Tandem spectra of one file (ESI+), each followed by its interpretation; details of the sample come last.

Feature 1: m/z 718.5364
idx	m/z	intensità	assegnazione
1	55.053	12
2	71.085	8	C5H11+
3	81.069	19	C6H9+
4	83.086	20	C6H11+
5	85.100	13	C6H13+
6	95.084	20	C7H11+
7	95.097	7
8	96.091	10
9	97.099	17
10	109.101	19	C8H13+
11	111.115	7	C8H15+
12	121.101	11	C9H13+
13	135.116	7	C10H15+
14	137.135	10
15	282.276	9	C18H36NO+
16	308.302	7
17	313.273	13	C19H37O3+
18	339.286	11	C21H39O3+
19	577.520	100	C37H69O4+
20	578.524	32
21	579.533	8	C37H71O4+
22	718.537	24	precursor
Call: The ion is C39H77NO8P+. It comes off at 1493 s.

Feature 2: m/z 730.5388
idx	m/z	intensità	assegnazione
1	81.100	10
2	86.096	16	C5H12N+
3	93.068	6	C7H9+
4	122.081	5	C4H12NO3+
5	137.059	4	C8H9O2+
6	138.139	6
7	184.074	100
8	185.078	6
9	200.117	4
10	251.039	6
11	349.014	4
12	391.220	5
13	477.191	6
14	494.322	5	C24H49NO7P+
15	690.027	5
16	730.536	18	precursor
Call: Fragments are those of a phosphatidylcholine. Mass fits PC 32:2, C40H76NO8P, as [M+H]+. Only the total of carbons and double bonds is known. It comes off at 1495 s.

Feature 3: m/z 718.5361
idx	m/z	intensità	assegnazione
1	71.085	15	C5H11+
2	81.069	18	C6H9+
3	83.086	16	C6H11+
4	85.101	23	C6H13+
5	93.068	13
6	95.086	15	C7H11+
7	97.101	21	C7H13+
8	109.100	13	C8H13+
9	113.062	11
10	115.073	11
11	121.101	22	C9H13+
12	123.116	12	C9H15+
13	135.116	15	C10H15+
14	137.131	13	C10H17+
15	265.249	18
16	308.297	28
17	436.282	14	C21H43NO6P+
18	508.140	11
19	577.520	100	C37H69O4+
20	578.518	70
21	579.531	10	C37H71O4+
22	718.543	42	precursor
Call: Fragments are those of a phosphatidylethanolamine. Mass fits PE 34:1, C39H76NO8P, as [M+H]+. Sum composition; the individual chains are not resolved. It comes off at 1504 s.

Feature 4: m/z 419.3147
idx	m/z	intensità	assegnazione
1	69.068	12
2	70.919	9
3	71.086	23	C5H11+
4	83.085	10	C6H11+
5	85.101	38	C6H13+
6	120.065	9
7	123.082	23
8	124.084	15
9	127.148	10	C9H19+
10	149.022	100	C8H5O3+
11	150.024	20
12	151.029	15
13	151.076	90	C9H11O2+
14	152.079	8
15	153.062	13
16	156.112	8
17	158.985	9
18	162.060	14
19	167.051	11
20	177.165	10
21	300.079	9
22	389.203	14
Call: The ion is C26H43O4+. It comes off at 1505 s.
Ranked candidates for C26H42O4 [M+H]+: 12% Diisononyl phthalate, CC(C)CCCCCCOC(=O)c1ccccc1C(=O)OCCCCCCC(C)C | 4% Octyl decyl phthalate, CCCCCCCCCCOC(=O)c1ccccc1C(=O)OCCCCCCCC | 84% other

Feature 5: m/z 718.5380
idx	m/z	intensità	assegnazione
1	69.069	18	C5H9+
2	71.086	34	C5H11+
3	81.070	12	C6H9+
4	83.083	8
5	84.087	8
6	85.063	9
7	85.100	34	C6H13+
8	95.086	10	C7H11+
9	97.101	9	C7H13+
10	121.099	11
11	123.134	8
12	135.116	21	C10H15+
13	151.146	11
14	165.164	11	C12H21+
15	216.063	11
16	239.236	16	C16H31O+
17	282.287	8
18	313.270	21
19	577.519	100	C37H69O4+
20	578.525	23	C33H73NO4P+
21	579.529	13
22	718.540	33	precursor
Call: The ion is C39H77NO8P+. It comes off at 1505 s.

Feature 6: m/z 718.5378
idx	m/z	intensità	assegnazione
1	67.054	10	C5H7+
2	71.085	9	C5H11+
3	81.069	13	C6H9+
4	82.073	11
5	83.085	17	C6H11+
6	84.090	5
7	95.085	44	C7H11+
8	97.103	9
9	109.102	13	C8H13+
10	111.117	8	C8H15+
11	113.152	6
12	123.117	10	C9H15+
13	149.133	9	C11H17+
14	247.238	7
15	285.291	8
16	308.293	10	C20H38NO+
17	313.266	5
18	393.239	5
19	577.519	100	C37H69O4+
20	578.523	53	C33H73NO4P+
21	579.537	6	C37H71O4+
22	718.542	26	precursor
Call: Fragments are those of a phosphatidylethanolamine. Mass fits PE 34:1, C39H76NO8P, as [M+H]+. Only the total of carbons and double bonds is known. It comes off at 1505 s.

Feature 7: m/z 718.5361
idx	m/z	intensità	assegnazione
1	55.054	14	C4H7+
2	81.069	8	C6H9+
3	83.085	15	C6H11+
4	95.086	20	C7H11+
5	97.099	8
6	98.106	6
7	107.085	9	C8H11+
8	109.101	26	C8H13+
9	111.117	7	C8H15+
10	135.117	10	C10H15+
11	136.124	6
12	161.139	7
13	179.175	8
14	239.237	13	C16H31O+
15	265.254	6
16	282.301	8
17	313.271	10	C19H37O3+
18	339.289	7	C21H39O3+
19	577.517	100	C37H69O4+
20	578.525	54	C33H73NO4P+
21	579.521	10
22	718.536	30	precursor
Call: [M+H]+ of PE 34:1, C39H76NO8P (rule-based lipid annotation). Sum composition; the individual chains are not resolved. It comes off at 1517 s.

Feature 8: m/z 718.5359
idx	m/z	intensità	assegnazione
1	57.070	14	C4H9+
2	58.076	14
3	67.055	14	C5H7+
4	69.068	15
5	81.071	25
6	83.086	27	C6H11+
7	93.071	10	C7H9+
8	95.086	33	C7H11+
9	97.100	23	C7H13+
10	109.100	12	C8H13+
11	111.117	17	C8H15+
12	127.114	12
13	149.133	15	C11H17+
14	165.050	10
15	247.239	11
16	265.251	20	C18H33O+
17	308.294	18	C20H38NO+
18	309.288	12
19	577.518	100	C37H69O4+
20	578.523	59	C33H73NO4P+
21	579.520	11
22	718.544	32	precursor
Call: The ion is C39H77NO8P+. It comes off at 1518 s.

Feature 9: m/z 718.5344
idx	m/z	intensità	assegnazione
1	50.059	13
2	81.071	24	C6H9+
3	83.084	34
4	85.102	12	C6H13+
5	98.983	12
6	107.086	14	C8H11+
7	109.101	35	C8H13+
8	120.988	10
9	121.101	17	C9H13+
10	123.118	17
11	135.115	18	C10H15+
12	152.153	13
13	187.030	12
14	221.222	14
15	239.235	14	C16H31O+
16	265.253	13	C18H33O+
17	308.295	24	C20H38NO+
18	313.279	11
19	577.519	100	C37H69O4+
20	578.522	47
21	579.521	21
22	718.543	24	precursor
Call: The ion is C39H77NO8P+. It comes off at 1518 s.

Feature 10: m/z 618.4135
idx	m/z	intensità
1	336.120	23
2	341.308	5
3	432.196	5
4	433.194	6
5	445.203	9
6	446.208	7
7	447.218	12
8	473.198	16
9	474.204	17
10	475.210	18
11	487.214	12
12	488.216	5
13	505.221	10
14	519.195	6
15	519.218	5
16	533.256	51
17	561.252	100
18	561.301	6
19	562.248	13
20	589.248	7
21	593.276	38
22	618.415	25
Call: No annotation. It comes off at 1520 s.

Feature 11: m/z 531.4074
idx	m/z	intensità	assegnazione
1	55.017	7
2	55.055	4
3	57.069	16
4	69.069	6
5	71.086	19	C5H11+
6	73.027	36	C3H5O2+
7	83.086	5	C6H11+
8	85.102	16	C6H13+
9	97.101	12	C7H13+
10	99.115	10
11	105.000	100	C3H5O2S+
12	106.002	4
13	106.997	5
14	111.117	12	C8H15+
15	113.133	6	C8H17+
16	123.011	26	C3H7O3S+
17	147.053	5
18	169.196	8	C12H25+
19	273.186	14
20	291.199	13	C15H31O3S+
21	345.208	14	C18H33O4S+
22	531.408	20	precursor
Call: C30H58O5S, [M+H]+: CCCCCCCCCCCCOC(=O)CCSCCC(=O)OCCCCCCC(O)CCCCC or an isomer (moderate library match). The spectrum does not place double bonds or branches. It comes off at 1527 s.

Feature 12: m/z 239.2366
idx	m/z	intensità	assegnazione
1	45.033	10	C2H5O+
2	55.054	37	C4H7+
3	57.070	100	C4H9+
4	67.055	6	C5H7+
5	69.070	12	C5H9+
6	71.087	23
7	77.042	6
8	80.060	10
9	81.068	5
10	83.086	23	C6H11+
11	85.065	11	C5H9O+
12	85.103	16
13	93.068	6
14	95.086	15	C7H11+
15	97.100	14	C7H13+
16	99.081	10
17	109.101	23	C8H13+
18	125.119	10
19	130.032	4
20	131.082	5
21	153.063	5
22	156.988	4
Call: The ion is C16H31O+. It comes off at 1527 s.

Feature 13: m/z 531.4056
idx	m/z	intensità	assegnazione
1	57.070	25
2	69.069	4
3	71.085	13	C5H11+
4	73.029	16	C3H5O2+
5	77.005	5	C2H5OS+
6	85.101	23	C6H13+
7	87.025	5
8	89.007	5
9	97.102	10	C7H13+
10	99.117	7	C7H15+
11	105.000	100	C3H5O2S+
12	111.117	18	C8H15+
13	113.133	4	C8H17+
14	123.011	28	C3H7O3S+
15	125.131	5	C9H17+
16	167.182	4
17	169.193	7
18	273.185	10
19	291.197	11
20	345.210	23	C18H33O4S+
21	531.405	27	precursor
Call: [M+H]+ of C30H58O5S; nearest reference CCCCCCCCCCCCOC(=O)CCSCCC(=O)OCCCCCCC(O)CCCCC, or a close isomer. Chain isomers are possible. It comes off at 1527 s.

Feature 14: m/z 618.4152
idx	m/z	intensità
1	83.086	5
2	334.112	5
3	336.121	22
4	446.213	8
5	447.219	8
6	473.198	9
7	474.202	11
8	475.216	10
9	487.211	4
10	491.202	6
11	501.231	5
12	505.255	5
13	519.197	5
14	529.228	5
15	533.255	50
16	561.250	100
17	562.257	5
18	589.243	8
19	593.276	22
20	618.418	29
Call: Unassigned. It comes off at 1527 s.

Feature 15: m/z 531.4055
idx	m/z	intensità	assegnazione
1	55.019	7
2	57.070	36
3	71.086	12	C5H11+
4	73.028	39	C3H5O2+
5	76.109	4
6	77.005	6	C2H5OS+
7	85.101	11	C6H13+
8	97.101	11	C7H13+
9	99.116	17	C7H15+
10	105.000	100	C3H5O2S+
11	106.000	6
12	111.118	6	C8H15+
13	123.011	27	C3H7O3S+
14	131.066	5
15	169.195	6	C12H25+
16	273.189	8	C15H29O2S+
17	291.201	15
18	345.208	11	C18H33O4S+
19	346.207	7
20	531.408	37	precursor
Call: C30H58O5S, [M+H]+: CCCCCCCCCCCCOC(=O)CCSCCC(=O)OCCCCCCC(O)CCCCC or an isomer (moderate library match). Chain isomers are possible. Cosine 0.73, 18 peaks. It comes off at 1528 s.

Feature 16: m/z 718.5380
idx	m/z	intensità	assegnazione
1	67.055	9	C5H7+
2	68.005	11
3	69.069	9	C5H9+
4	81.071	17	C6H9+
5	83.086	21	C6H11+
6	85.100	11	C6H13+
7	95.085	44	C7H11+
8	99.115	9	C7H15+
9	113.105	11
10	113.132	9	C8H17+
11	121.100	12	C9H13+
12	123.117	22	C9H15+
13	135.117	8	C10H15+
14	149.019	10
15	221.226	8	C16H29+
16	265.253	26	C18H33O+
17	308.289	15
18	313.268	14
19	577.519	100	C37H69O4+
20	578.523	48
21	578.575	12
22	718.534	27	precursor
Call: The ion is C39H77NO8P+. It comes off at 1531 s.

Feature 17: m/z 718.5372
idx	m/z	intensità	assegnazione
1	71.086	15	C5H11+
2	81.072	12
3	83.085	23	C6H11+
4	85.101	12	C6H13+
5	93.926	11
6	95.086	25	C7H11+
7	97.102	25	C7H13+
8	99.116	19	C7H15+
9	109.101	42	C8H13+
10	121.102	10	C9H13+
11	123.116	11	C9H15+
12	149.134	34
13	155.143	9	C10H19O+
14	207.101	9	C12H15O3+
15	237.227	10
16	247.249	10
17	262.249	12
18	308.290	14
19	309.296	11
20	577.516	100	C37H69O4+
21	578.528	50	C33H73NO4P+
22	718.538	31
Call: PE 34:1, C39H76NO8P, [M+H]+; phosphatidylethanolamine by its class-specific fragments. It comes off at 1532 s.

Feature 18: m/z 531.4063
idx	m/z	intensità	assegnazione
1	57.069	23
2	71.087	10
3	73.029	28	C3H5O2+
4	77.006	7	C2H5OS+
5	83.087	9
6	85.101	18	C6H13+
7	105.000	100	C3H5O2S+
8	111.117	12	C8H15+
9	113.133	10	C8H17+
10	123.011	18	C3H7O3S+
11	125.134	6
12	167.176	4
13	169.191	7
14	177.053	13
15	241.215	6	C15H29O2+
16	273.187	9	C15H29O2S+
17	291.199	12	C15H31O3S+
18	293.197	5
19	345.210	15	C18H33O4S+
20	531.407	10	precursor
Call: [M+H]+ of C30H58O5S; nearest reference CCCCCCCCCCCCOC(=O)CCSCCC(=O)OCCCCCCC(O)CCCCC, or a close isomer. Branching and double-bond position are not determined by this spectrum. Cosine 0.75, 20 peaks. It comes off at 1539 s.

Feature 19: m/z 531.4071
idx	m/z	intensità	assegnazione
1	55.053	4
2	57.070	35
3	71.085	21	C5H11+
4	73.028	27	C3H5O2+
5	83.084	10	C6H11+
6	85.103	6
7	97.099	7
8	105.000	100	C3H5O2S+
9	106.001	6
10	113.131	5
11	123.011	24	C3H7O3S+
12	177.055	6
13	185.189	5	C12H25O+
14	195.038	6
15	241.213	4
16	273.184	17	C18H25O2+
17	345.207	9	C18H33O4S+
18	346.210	9
19	531.406	20	precursor
Call: Level 3: C30H58O5S | [M+H]+ | CCCCCCCCCCCCOC(=O)CCSCCC(=O)OCCCCCCC(O)CCCCC or isomer Branching and double-bond position are not determined by this spectrum. It comes off at 1540 s.

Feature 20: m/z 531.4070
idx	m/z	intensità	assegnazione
1	57.070	35
2	71.085	26	C5H11+
3	73.028	38	C3H5O2+
4	85.101	22	C6H13+
5	97.100	6
6	99.115	10
7	105.000	100	C3H5O2S+
8	106.004	7
9	111.117	18	C8H15+
10	113.132	9	C8H17+
11	123.010	20	C3H7O3S+
12	124.010	4
13	169.197	6
14	177.059	4
15	177.082	4
16	273.189	13	C15H29O2S+
17	274.190	4
18	291.194	12	C18H27O3+
19	345.210	15	C18H33O4S+
20	346.225	4
Call: C30H58O5S, [M+H]+: CCCCCCCCCCCCOC(=O)CCSCCC(=O)OCCCCCCC(O)CCCCC or an isomer (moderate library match). Branching and double-bond position are not determined by this spectrum. It comes off at 1540 s.

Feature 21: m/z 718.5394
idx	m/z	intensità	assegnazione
1	67.054	17	C5H7+
2	72.088	10
3	85.099	16
4	95.085	74	C7H11+
5	96.089	10
6	97.065	11	C6H9O+
7	99.115	10	C7H15+
8	113.098	13
9	121.101	14	C9H13+
10	123.116	10	C9H15+
11	123.133	15
12	125.132	10	C9H17+
13	149.133	13	C11H17+
14	239.234	16
15	282.274	10
16	308.296	27	C20H38NO+
17	313.272	19	C19H37O3+
18	576.501	13
19	577.519	100	C37H69O4+
20	578.521	60	C33H73NO4P+
21	579.532	13	C37H71O4+
22	718.542	34	precursor
Call: Lipid: PE 34:1 (C39H76NO8P, [M+H]+). It comes off at 1544 s.

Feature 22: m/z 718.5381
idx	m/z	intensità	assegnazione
1	45.054	7
2	57.032	8
3	57.071	10	C4H9+
4	69.069	9	C5H9+
5	83.084	7	C6H11+
6	85.101	13	C6H13+
7	86.107	9
8	95.089	7
9	99.118	10	C7H15+
10	110.105	7
11	111.117	8	C8H15+
12	121.101	18	C9H13+
13	135.115	26
14	216.174	7	C15H22N+
15	308.293	20	C20H38NO+
16	309.305	7
17	436.282	7	C21H43NO6P+
18	577.521	100	C37H69O4+
19	578.528	25	C33H73NO4P+
20	617.573	7
21	716.526	7
22	718.542	38	precursor
Call: Lipid: PE 34:1 (C39H76NO8P, [M+H]+). It comes off at 1544 s.

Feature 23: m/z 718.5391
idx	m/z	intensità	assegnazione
1	81.068	24	C6H9+
2	81.079	10
3	83.086	12	C6H11+
4	85.101	18	C6H13+
5	97.102	11
6	109.101	12	C8H13+
7	111.121	10
8	127.111	9	C8H15O+
9	142.025	10	C2H9NO4P+
10	155.178	9	C11H23+
11	175.150	9
12	177.110	8
13	209.009	9
14	239.236	8	C16H31O+
15	243.134	8	C9H24O5P+
16	249.112	9	C14H17O4+
17	265.251	21	C18H33O+
18	468.928	9
19	577.518	100	C37H69O4+
20	578.524	66	C33H73NO4P+
21	579.527	12
22	718.539	17	precursor
Call: phosphatidylethanolamine; PE 34:1; C39H76NO8P; [M+H]+. Only the total of carbons and double bonds is known. It comes off at 1545 s.

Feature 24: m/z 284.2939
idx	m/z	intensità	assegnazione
1	45.033	13	C2H5O+
2	53.038	6	C4H5+
3	55.058	12
4	57.069	47	C4H9+
5	59.038	7
6	69.071	8	C5H9+
7	71.048	6	C4H7O+
8	71.087	10
9	74.937	7
10	79.058	7
11	83.050	7
12	83.085	8	C6H11+
13	85.104	6
14	88.075	15	C4H10NO+
15	102.090	7
16	111.115	8
17	114.090	6	C6H12NO+
18	123.116	6	C9H15+
19	151.150	6
20	170.152	6	C10H20NO+
21	193.193	6
22	284.294	100	precursor
Call: The ion is C18H38NO+. It comes off at 1552 s.

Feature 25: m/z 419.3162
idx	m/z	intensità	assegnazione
1	45.033	8	C2H5O+
2	57.071	13
3	71.086	100	C5H11+
4	85.100	7	C6H13+
5	99.043	8	C5H7O2+
6	107.085	12	C8H11+
7	113.059	8	C6H9O2+
8	121.025	15
9	129.995	8
10	133.085	7
11	133.102	5	C10H13+
12	149.024	46
13	150.024	7
14	151.054	7	C12H7+
15	153.057	7
16	167.033	5	C8H7O4+
17	169.082	9
18	205.015	8
19	221.142	12
20	349.212	5
21	357.240	5	C23H33O3+
22	373.305	5
Call: Ion C26H43O4+, likely [M+H]+ of C26H42O4; structure open. It comes off at 1555 s.
Ranked candidates for C26H42O4 [M+H]+: 39% Maxacalcitol, C=C1C(=CC=C2CCCC3(C)C2CCC3C(C)OCCC(C)(C)O)CC(O)CC1O | 6% Diisononyl phthalate, CC(C)CCCCCCOC(=O)c1ccccc1C(=O)OCCCCCCC(C)C | 5% Octyl decyl phthalate, CCCCCCCCCCOC(=O)c1ccccc1C(=O)OCCCCCCCC | 3% bis(4,6-dimethylheptyl) benzene-1,2-dicarboxylate, CC(C)CC(C)CCCOC(=O)c1ccccc1C(=O)OCCCC(C)CC(C)C | 47% other

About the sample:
Organism or sample type: Nepenthes x ventrata
Instrument: Bruker Daltonics maXis series
Time: 72 h
Extract: polar (methanol buffer)
Treatment: untreated (no prey)
Material: pitcher tissue
Method: concentrated injection, positive mode
Dataset: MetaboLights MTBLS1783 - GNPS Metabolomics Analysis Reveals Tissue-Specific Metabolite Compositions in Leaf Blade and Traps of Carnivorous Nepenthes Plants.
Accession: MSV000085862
